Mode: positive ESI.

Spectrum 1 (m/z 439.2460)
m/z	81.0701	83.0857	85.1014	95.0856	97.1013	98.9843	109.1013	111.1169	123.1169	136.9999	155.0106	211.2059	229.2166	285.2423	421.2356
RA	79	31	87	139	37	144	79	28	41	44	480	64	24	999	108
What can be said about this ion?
Composition C20H40O8P+; not identified further. (p = 0.97). Retention time: 9.7 min.
Assigned peaks: 81.0701: C6H9+ | 85.1014: C6H13+ | 95.0856: C7H11+ | 98.9843: H4O4P+ | 109.1013: C8H13+ | 123.1169: C9H15+ | 136.9999: C3H6O4P+ | 155.0106: C3H8O5P+ | 211.2059: C14H27O+ | 285.2423: C17H33O3+ | 421.2356: C20H38O7P+ loss of H2O

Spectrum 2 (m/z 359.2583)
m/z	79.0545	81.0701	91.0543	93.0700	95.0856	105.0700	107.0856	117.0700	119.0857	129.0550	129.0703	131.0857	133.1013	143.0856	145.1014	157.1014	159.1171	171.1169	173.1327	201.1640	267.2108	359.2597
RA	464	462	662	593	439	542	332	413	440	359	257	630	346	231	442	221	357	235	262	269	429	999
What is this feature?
Composition C23H35O3+; not identified further. (p = 1.00). Retention time: 9.9 min.
Assigned peaks: 79.0545: C6H7+ | 81.0701: C6H9+ | 91.0543: C7H7+ | 93.0700: C7H9+ | 95.0856: C7H11+ | 105.0700: C8H9+ | 107.0856: C8H11+ | 117.0700: C9H9+ | 119.0857: C9H11+ | 129.0550: C6H9O3+ | 129.0703: C10H9+ | 131.0857: C10H11+ | 133.1013: C10H13+ | 143.0856: C11H11+ | 145.1014: C11H13+ | 157.1014: C12H13+ | 159.1171: C12H15+ | 171.1169: C13H15+ | 173.1327: C13H17+ | 201.1640: C15H21+ | 267.2108: C20H27+ loss of C3H8O3 | 359.2597: precursor

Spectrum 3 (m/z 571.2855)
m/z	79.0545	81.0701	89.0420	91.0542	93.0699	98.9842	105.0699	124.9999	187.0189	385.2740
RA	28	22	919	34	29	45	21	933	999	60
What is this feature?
Unknown. Retention time: 9.9 min.

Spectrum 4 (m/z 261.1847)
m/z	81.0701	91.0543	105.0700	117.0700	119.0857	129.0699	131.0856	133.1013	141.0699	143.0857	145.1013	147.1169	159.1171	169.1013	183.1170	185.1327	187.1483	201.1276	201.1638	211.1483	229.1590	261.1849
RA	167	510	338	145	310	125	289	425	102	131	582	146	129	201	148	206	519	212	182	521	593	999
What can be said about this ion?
Composition C17H25O2+; not identified further. (p = 1.00). Retention time: 10.1 min.
Assigned peaks: 81.0701: C6H9+ | 91.0543: C7H7+ | 105.0700: C8H9+ | 117.0700: C9H9+ | 119.0857: C9H11+ | 129.0699: C10H9+ | 131.0856: C10H11+ | 133.1013: C10H13+ | 141.0699: C11H9+ | 143.0857: C11H11+ | 145.1013: C11H13+ | 147.1169: C11H15+ | 159.1171: C12H15+ | 183.1170: C14H15+ loss of C3H10O2 | 185.1327: C14H17+ loss of C3H8O2 | 187.1483: C14H19+ loss of C3H6O2 | 201.1276: C14H17O+ loss of C3H8O | 201.1638: C15H21+ loss of C2H4O2 | 211.1483: C16H19+ loss of CH6O2 | 229.1590: C16H21O+ loss of CH4O | 261.1849: precursor

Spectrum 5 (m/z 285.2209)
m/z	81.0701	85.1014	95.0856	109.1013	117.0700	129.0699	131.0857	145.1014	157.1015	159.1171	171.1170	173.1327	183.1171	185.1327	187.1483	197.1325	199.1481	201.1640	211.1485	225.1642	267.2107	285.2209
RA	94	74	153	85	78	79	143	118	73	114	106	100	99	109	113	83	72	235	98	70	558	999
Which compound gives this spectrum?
Composition C20H29O+; not identified further. Likely class: Fatty Acyls. (p = 1.00). Retention time: 10.1 min.
Assigned peaks: 81.0701: C6H9+ | 85.1014: C6H13+ | 95.0856: C7H11+ | 109.1013: C8H13+ | 117.0700: C9H9+ | 129.0699: C10H9+ | 131.0857: C10H11+ | 145.1014: C11H13+ | 157.1015: C12H13+ | 159.1171: C12H15+ | 171.1170: C13H15+ | 173.1327: C13H17+ | 183.1171: C14H15+ | 185.1327: C14H17+ | 187.1483: C14H19+ loss of C6H10O | 197.1325: C15H17+ loss of C5H12O | 199.1481: C15H19+ loss of C5H10O | 201.1640: C15H21+ loss of C5H8O | 211.1485: C16H19+ loss of C4H10O | 225.1642: C17H21+ loss of C3H8O | 267.2107: C20H27+ loss of H2O | 285.2209: precursor

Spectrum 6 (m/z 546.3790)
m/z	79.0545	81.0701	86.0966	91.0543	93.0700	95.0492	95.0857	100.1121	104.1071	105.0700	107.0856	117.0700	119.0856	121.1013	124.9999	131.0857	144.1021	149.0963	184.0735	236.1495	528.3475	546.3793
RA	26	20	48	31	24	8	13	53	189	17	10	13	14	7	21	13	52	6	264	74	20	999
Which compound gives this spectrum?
Level 3: LDGTS 22:6 | C32H51NO6 | [M+H]+. Retention time: 10.2 min.
Assigned peaks: 79.0545: C6H7+ | 81.0701: C6H9+ | 91.0543: C7H7+ | 93.0700: C7H9+ | 95.0857: C7H11+ | 100.1121: C6H14N+ | 105.0700: C8H9+ | 117.0700: C9H9+ | 119.0856: C9H11+ | 131.0857: C10H11+ | 144.1021: C7H14NO2+ | 236.1495: C10H22NO5+ | 546.3793: precursor

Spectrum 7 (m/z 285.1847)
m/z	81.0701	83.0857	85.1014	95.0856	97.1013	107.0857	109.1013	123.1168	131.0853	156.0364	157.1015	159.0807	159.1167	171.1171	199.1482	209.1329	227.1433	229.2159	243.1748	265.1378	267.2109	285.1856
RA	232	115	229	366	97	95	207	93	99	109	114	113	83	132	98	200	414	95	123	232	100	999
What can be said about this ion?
Composition C19H25O2+; not identified further. (p = 0.95). Retention time: 10.2 min.
Assigned peaks: 81.0701: C6H9+ | 83.0857: C6H11+ | 85.1014: C6H13+ | 95.0856: C7H11+ | 97.1013: C7H13+ | 107.0857: C8H11+ | 109.1013: C8H13+ | 123.1168: C9H15+ | 131.0853: C10H11+ | 157.1015: C12H13+ | 159.0807: C11H11O+ | 159.1167: C12H15+ | 171.1171: C13H15+ | 199.1482: C15H19+ loss of C4H6O2 | 209.1329: C16H17+ loss of C3H8O2 | 227.1433: C16H19O+ loss of C3H6O | 243.1748: C17H23O+ loss of C2H2O | 285.1856: precursor

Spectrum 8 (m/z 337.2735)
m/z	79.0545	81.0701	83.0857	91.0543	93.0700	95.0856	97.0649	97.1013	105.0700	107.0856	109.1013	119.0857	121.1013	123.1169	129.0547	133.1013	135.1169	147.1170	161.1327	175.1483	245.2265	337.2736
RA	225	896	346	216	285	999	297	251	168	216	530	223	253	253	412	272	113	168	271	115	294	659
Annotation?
Composition C21H37O3+; not identified further. (p = 1.00). Retention time: 10.2 min.
Assigned peaks: 79.0545: C6H7+ | 81.0701: C6H9+ | 83.0857: C6H11+ | 91.0543: C7H7+ | 93.0700: C7H9+ | 95.0856: C7H11+ | 97.0649: C6H9O+ | 97.1013: C7H13+ | 105.0700: C8H9+ | 107.0856: C8H11+ | 109.1013: C8H13+ | 119.0857: C9H11+ | 121.1013: C9H13+ | 123.1169: C9H15+ | 129.0547: C6H9O3+ | 133.1013: C10H13+ | 135.1169: C10H15+ | 147.1170: C11H15+ | 161.1327: C12H17+ | 175.1483: C13H19+ | 245.2265: C18H29+ loss of C3H8O3 | 337.2736: precursor

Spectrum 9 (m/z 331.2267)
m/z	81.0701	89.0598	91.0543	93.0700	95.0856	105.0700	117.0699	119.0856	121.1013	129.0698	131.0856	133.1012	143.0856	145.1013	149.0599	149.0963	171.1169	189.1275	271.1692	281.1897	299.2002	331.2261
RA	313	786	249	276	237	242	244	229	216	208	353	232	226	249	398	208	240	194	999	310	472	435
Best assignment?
Composition C21H31O3+; not identified further. (p = 1.00). Retention time: 10.4 min.
Assigned peaks: 81.0701: C6H9+ | 91.0543: C7H7+ | 93.0700: C7H9+ | 95.0856: C7H11+ | 105.0700: C8H9+ | 117.0699: C9H9+ | 119.0856: C9H11+ | 121.1013: C9H13+ | 129.0698: C10H9+ | 131.0856: C10H11+ | 133.1012: C10H13+ | 143.0856: C11H11+ | 145.1013: C11H13+ | 149.0599: C9H9O2+ | 149.0963: C10H13O+ | 171.1169: C13H15+ | 189.1275: C13H17O+ | 271.1692: C18H23O2+ loss of C3H8O | 281.1897: C20H25O+ loss of CH6O2 | 299.2002: C20H27O2+ loss of CH4O | 331.2261: precursor

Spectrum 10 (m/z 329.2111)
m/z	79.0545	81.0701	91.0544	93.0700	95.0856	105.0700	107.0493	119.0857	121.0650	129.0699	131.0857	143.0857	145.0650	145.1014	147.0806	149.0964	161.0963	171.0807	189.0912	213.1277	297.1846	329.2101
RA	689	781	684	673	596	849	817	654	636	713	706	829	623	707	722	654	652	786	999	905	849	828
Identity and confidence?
Composition C21H29O3+; not identified further. (p = 1.00). Retention time: 10.5 min.
Assigned peaks: 79.0545: C6H7+ | 81.0701: C6H9+ | 91.0544: C7H7+ | 93.0700: C7H9+ | 95.0856: C7H11+ | 105.0700: C8H9+ | 107.0493: C7H7O+ | 119.0857: C9H11+ | 121.0650: C8H9O+ | 129.0699: C10H9+ | 131.0857: C10H11+ | 143.0857: C11H11+ | 145.0650: C10H9O+ | 145.1014: C11H13+ | 147.0806: C10H11O+ | 149.0964: C10H13O+ | 161.0963: C11H13O+ | 171.0807: C12H11O+ | 189.0912: C12H13O2+ | 213.1277: C15H17O+ | 297.1846: C20H25O2+ loss of CH4O | 329.2101: precursor

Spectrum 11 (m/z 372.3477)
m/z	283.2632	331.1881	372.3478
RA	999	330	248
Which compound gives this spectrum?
Composition C22H46NO3+; not identified further. (p = 0.96). Retention time: 10.7 min.
Assigned peaks: 283.2632: C18H35O2+ loss of C4H11NO | 372.3478: precursor

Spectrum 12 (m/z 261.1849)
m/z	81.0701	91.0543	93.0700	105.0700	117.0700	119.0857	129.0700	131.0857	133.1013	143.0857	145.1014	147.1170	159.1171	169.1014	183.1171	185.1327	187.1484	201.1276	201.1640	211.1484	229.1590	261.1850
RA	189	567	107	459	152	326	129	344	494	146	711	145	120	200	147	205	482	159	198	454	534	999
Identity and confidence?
Composition C17H25O2+; not identified further. (p = 1.00). Retention time: 10.7 min.
Assigned peaks: 81.0701: C6H9+ | 91.0543: C7H7+ | 93.0700: C7H9+ | 105.0700: C8H9+ | 117.0700: C9H9+ | 119.0857: C9H11+ | 129.0700: C10H9+ | 131.0857: C10H11+ | 133.1013: C10H13+ | 143.0857: C11H11+ | 145.1014: C11H13+ | 147.1170: C11H15+ | 159.1171: C12H15+ | 183.1171: C14H15+ loss of C3H10O2 | 185.1327: C14H17+ loss of C3H8O2 | 187.1484: C14H19+ loss of C3H6O2 | 201.1276: C14H17O+ loss of C3H8O | 201.1640: C15H21+ loss of C2H4O2 | 211.1484: C16H19+ loss of CH6O2 | 229.1590: C16H21O+ loss of CH4O | 261.1850: precursor

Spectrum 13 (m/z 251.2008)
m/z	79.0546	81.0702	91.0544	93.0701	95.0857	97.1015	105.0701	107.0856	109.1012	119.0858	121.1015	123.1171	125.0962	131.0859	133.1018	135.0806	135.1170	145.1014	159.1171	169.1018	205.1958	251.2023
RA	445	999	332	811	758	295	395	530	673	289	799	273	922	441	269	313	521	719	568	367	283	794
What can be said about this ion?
Composition C16H27O2+; not identified further. (p = 1.00). Retention time: 10.8 min.
Assigned peaks: 79.0546: C6H7+ | 81.0702: C6H9+ | 91.0544: C7H7+ | 93.0701: C7H9+ | 95.0857: C7H11+ | 97.1015: C7H13+ | 105.0701: C8H9+ | 107.0856: C8H11+ | 109.1012: C8H13+ | 119.0858: C9H11+ | 121.1015: C9H13+ | 123.1171: C9H15+ | 125.0962: C8H13O+ | 131.0859: C10H11+ | 133.1018: C10H13+ | 135.0806: C9H11O+ | 135.1170: C10H15+ | 205.1958: C15H25+ loss of CH2O2 | 251.2023: precursor

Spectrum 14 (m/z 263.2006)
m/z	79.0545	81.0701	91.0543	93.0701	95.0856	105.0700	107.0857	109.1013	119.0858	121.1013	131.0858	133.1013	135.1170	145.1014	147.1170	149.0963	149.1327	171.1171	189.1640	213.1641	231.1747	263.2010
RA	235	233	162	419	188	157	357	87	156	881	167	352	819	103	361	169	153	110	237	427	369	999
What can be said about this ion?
Composition C17H27O2+; not identified further. (p = 1.00). Retention time: 11.0 min.
Assigned peaks: 79.0545: C6H7+ | 81.0701: C6H9+ | 91.0543: C7H7+ | 93.0701: C7H9+ | 95.0856: C7H11+ | 105.0700: C8H9+ | 107.0857: C8H11+ | 109.1013: C8H13+ | 119.0858: C9H11+ | 121.1013: C9H13+ | 131.0858: C10H11+ | 133.1013: C10H13+ | 135.1170: C10H15+ | 145.1014: C11H13+ | 147.1170: C11H15+ | 149.0963: C10H13O+ | 149.1327: C11H17+ | 189.1640: C14H21+ loss of C3H6O2 | 213.1641: C16H21+ loss of CH6O2 | 231.1747: C16H23O+ loss of CH4O | 263.2010: precursor

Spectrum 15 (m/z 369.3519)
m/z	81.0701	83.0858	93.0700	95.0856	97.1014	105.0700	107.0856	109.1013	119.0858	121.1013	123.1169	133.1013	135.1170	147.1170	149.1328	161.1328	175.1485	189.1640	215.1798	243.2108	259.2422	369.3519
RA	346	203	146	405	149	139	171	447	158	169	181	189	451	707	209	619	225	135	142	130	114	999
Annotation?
Composition C27H45+; not identified further. Likely class: Steroids and steroid derivatives. (p = 1.00). Retention time: 11.0 min.
Assigned peaks: 81.0701: C6H9+ | 83.0858: C6H11+ | 93.0700: C7H9+ | 95.0856: C7H11+ | 97.1014: C7H13+ | 105.0700: C8H9+ | 107.0856: C8H11+ | 109.1013: C8H13+ | 119.0858: C9H11+ | 121.1013: C9H13+ | 123.1169: C9H15+ | 133.1013: C10H13+ | 135.1170: C10H15+ | 147.1170: C11H15+ | 149.1328: C11H17+ | 161.1328: C12H17+ | 175.1485: C13H19+ | 189.1640: C14H21+ | 215.1798: C16H23+ | 243.2108: C18H27+ | 259.2422: C19H31+ | 369.3519: precursor

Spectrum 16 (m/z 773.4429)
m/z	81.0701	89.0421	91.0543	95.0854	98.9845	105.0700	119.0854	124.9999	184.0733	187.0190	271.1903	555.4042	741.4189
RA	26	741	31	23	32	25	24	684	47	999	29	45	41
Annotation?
Unknown. Retention time: 11.0 min.

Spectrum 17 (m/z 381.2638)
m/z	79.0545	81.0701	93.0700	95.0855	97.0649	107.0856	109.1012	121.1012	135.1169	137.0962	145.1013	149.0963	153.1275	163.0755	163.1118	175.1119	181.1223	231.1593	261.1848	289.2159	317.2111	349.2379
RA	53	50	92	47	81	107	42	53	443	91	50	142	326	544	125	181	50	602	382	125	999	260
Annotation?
Composition C22H37O5+; not identified further. (p = 0.91). Retention time: 11.0 min.
Assigned peaks: 79.0545: C6H7+ | 81.0701: C6H9+ | 93.0700: C7H9+ | 95.0855: C7H11+ | 97.0649: C6H9O+ | 107.0856: C8H11+ | 109.1012: C8H13+ | 121.1012: C9H13+ | 135.1169: C10H15+ | 137.0962: C9H13O+ | 145.1013: C11H13+ | 149.0963: C10H13O+ | 153.1275: C10H17O+ | 163.0755: C10H11O2+ | 163.1118: C11H15O+ | 175.1119: C12H15O+ | 181.1223: C11H17O2+ | 231.1593: C12H23O4+ | 261.1848: C17H25O2+ | 289.2159: C19H29O2+ loss of C3H8O3 | 317.2111: C20H29O3+ loss of C2H8O2 | 349.2379: C21H33O4+ loss of CH4O

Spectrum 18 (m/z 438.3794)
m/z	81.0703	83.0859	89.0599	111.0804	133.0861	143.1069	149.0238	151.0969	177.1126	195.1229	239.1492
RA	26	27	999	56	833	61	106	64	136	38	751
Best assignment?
C23H52NO6+; most likely C23H48O6 as [M+NH4]+. No structure assigned. (p = 0.94). Retention time: 11.1 min.
Assigned peaks: 111.0804: C7H11O+ | 143.1069: C8H15O2+ | 151.0969: C6H15O4+ | 239.1492: C10H23O6+
Candidates for C23H48O6 [M+NH4]+, with the chance of each: 0.30 2-[2-[2-[2-(2-tridecoxyethoxy)ethoxy]ethoxy]ethoxy]ethanol, CCCCCCCCCCCCCOCCOCCOCCOCCOCCO | 0.70 not listed

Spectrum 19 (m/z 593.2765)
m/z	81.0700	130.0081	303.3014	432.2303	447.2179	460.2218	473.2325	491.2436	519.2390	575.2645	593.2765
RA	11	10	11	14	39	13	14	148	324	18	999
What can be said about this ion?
C35H37N4O5+; most likely C35H36N4O5 as [M+H]+. No structure assigned. Likely class: Tetrapyrroles and derivatives. (p = 0.98). Retention time: 11.1 min.
Assigned peaks: 447.2179: C29H27N4O+ | 491.2436: C31H31N4O2+ | 519.2390: C32H31N4O3+ loss of C3H6O2 | 575.2645: C35H35N4O4+ loss of H2O | 593.2765: precursor
Candidates for C35H36N4O5 [M+H]+, with the chance of each: 0.30 C=CC1=C(C)c2cc3[nH]c(cc4nc(cc5[nH]c(cc1n2)c(C)c5C=C)C(C)=C4C(O)CC(=O)OC)c(CCC(=O)O)c3C | 0.26 C=CC1=C(C)c2cc3[nH]c(cc4nc(cc5[nH]c(cc1n2)c(C)c5C=C)C(C)(O)C41CCC(=O)O1)c(CCC(=O)OC)c3C | 0.44 not listed

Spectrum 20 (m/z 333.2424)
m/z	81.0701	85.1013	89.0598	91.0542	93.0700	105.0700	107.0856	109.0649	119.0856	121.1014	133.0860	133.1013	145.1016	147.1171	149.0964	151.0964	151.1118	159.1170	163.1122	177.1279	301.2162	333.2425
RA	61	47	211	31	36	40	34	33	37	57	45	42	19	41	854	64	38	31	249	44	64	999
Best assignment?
Composition C21H33O3+; not identified further. (p = 1.00). Retention time: 11.1 min.
Assigned peaks: 81.0701: C6H9+ | 85.1013: C6H13+ | 93.0700: C7H9+ | 105.0700: C8H9+ | 119.0856: C9H11+ | 121.1014: C9H13+ | 133.1013: C10H13+ | 147.1171: C11H15+ | 149.0964: C10H13O+ | 151.1118: C10H15O+ | 163.1122: C11H15O+ | 177.1279: C12H17O+ | 301.2162: C20H29O2+ loss of CH4O | 333.2425: precursor

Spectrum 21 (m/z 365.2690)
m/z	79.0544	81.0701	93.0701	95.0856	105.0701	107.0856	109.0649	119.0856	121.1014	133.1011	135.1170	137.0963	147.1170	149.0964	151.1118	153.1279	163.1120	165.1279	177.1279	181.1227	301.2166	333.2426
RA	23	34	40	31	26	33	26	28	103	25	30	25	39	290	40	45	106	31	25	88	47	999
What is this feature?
Composition C22H37O4+; not identified further. (p = 1.00). Retention time: 11.2 min.
Assigned peaks: 93.0701: C7H9+ | 121.1014: C9H13+ | 149.0964: C10H13O+ | 153.1279: C10H17O+ | 163.1120: C11H15O+ | 181.1227: C11H17O2+ | 301.2166: C20H29O2+ loss of C2H8O2 | 333.2426: C21H33O3+ loss of CH4O

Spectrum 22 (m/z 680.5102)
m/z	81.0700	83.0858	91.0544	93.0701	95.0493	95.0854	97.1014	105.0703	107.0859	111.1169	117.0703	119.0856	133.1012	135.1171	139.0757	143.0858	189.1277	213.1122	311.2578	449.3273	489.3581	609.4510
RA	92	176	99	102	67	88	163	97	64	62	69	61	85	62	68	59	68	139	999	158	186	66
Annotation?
C39H70NO8+; most likely C39H66O8 as [M+NH4]+. No structure assigned. (p = 0.97). Retention time: 11.5 min.
Assigned peaks: 81.0700: C6H9+ | 83.0858: C6H11+ | 91.0544: C7H7+ | 93.0701: C7H9+ | 95.0493: C6H7O+ | 95.0854: C7H11+ | 97.1014: C7H13+ | 105.0703: C8H9+ | 107.0859: C8H11+ | 111.1169: C8H15+ | 117.0703: C9H9+ | 119.0856: C9H11+ | 133.1012: C10H13+ | 135.1171: C10H15+ | 139.0757: C8H11O2+ | 143.0858: C11H11+ | 189.1277: C13H17O+ | 213.1122: C11H17O4+ | 311.2578: C19H35O3+ | 449.3273: C27H45O5+ | 489.3581: C30H49O5+ | 609.4510: C39H61O5+ loss of H9NO3

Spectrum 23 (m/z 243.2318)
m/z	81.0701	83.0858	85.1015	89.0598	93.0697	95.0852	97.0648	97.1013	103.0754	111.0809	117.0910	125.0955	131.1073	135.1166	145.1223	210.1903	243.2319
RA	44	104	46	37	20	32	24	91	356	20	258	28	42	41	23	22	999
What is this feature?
Composition C15H31O2+; not identified further. Likely class: Fatty Acyls. (p = 1.00). Retention time: 11.7 min.
Assigned peaks: 81.0701: C6H9+ | 83.0858: C6H11+ | 85.1015: C6H13+ | 93.0697: C7H9+ | 95.0852: C7H11+ | 97.0648: C6H9O+ | 97.1013: C7H13+ | 103.0754: C5H11O2+ | 111.0809: C7H11O+ | 117.0910: C6H13O2+ | 125.0955: C8H13O+ | 131.1073: C7H15O2+ | 145.1223: C8H17O2+ loss of C7H14 | 243.2319: precursor

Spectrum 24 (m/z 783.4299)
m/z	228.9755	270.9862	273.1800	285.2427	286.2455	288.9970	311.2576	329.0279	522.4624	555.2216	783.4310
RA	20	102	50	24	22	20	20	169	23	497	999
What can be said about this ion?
Not annotated. Retention time: 11.7 min.

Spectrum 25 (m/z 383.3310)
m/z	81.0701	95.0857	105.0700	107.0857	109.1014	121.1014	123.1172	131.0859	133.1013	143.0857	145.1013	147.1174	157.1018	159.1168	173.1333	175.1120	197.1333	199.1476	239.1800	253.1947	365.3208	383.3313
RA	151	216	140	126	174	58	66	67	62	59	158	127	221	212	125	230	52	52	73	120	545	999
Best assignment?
Composition C27H43O+; not identified further. Likely class: Steroids and steroid derivatives. (p = 1.00). Retention time: 11.7 min.
Assigned peaks: 81.0701: C6H9+ | 95.0857: C7H11+ | 105.0700: C8H9+ | 107.0857: C8H11+ | 109.1014: C8H13+ | 121.1014: C9H13+ | 123.1172: C9H15+ | 131.0859: C10H11+ | 133.1013: C10H13+ | 143.0857: C11H11+ | 145.1013: C11H13+ | 147.1174: C11H15+ | 157.1018: C12H13+ | 159.1168: C12H15+ | 173.1333: C13H17+ | 175.1120: C12H15O+ | 197.1333: C15H17+ | 199.1476: C15H19+ | 239.1800: C18H23+ | 253.1947: C19H25+ | 365.3208: C27H41+ loss of H2O | 383.3313: precursor

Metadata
Organism: Pseudo-nitzschia delicatissima
Acquired on: Q-Exactive
Sample: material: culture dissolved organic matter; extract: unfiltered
Dataset: Pseudonitzschia Metabolomes
Keywords: Pseudonitzschia, DOM, Non-targted metabolomics
Repository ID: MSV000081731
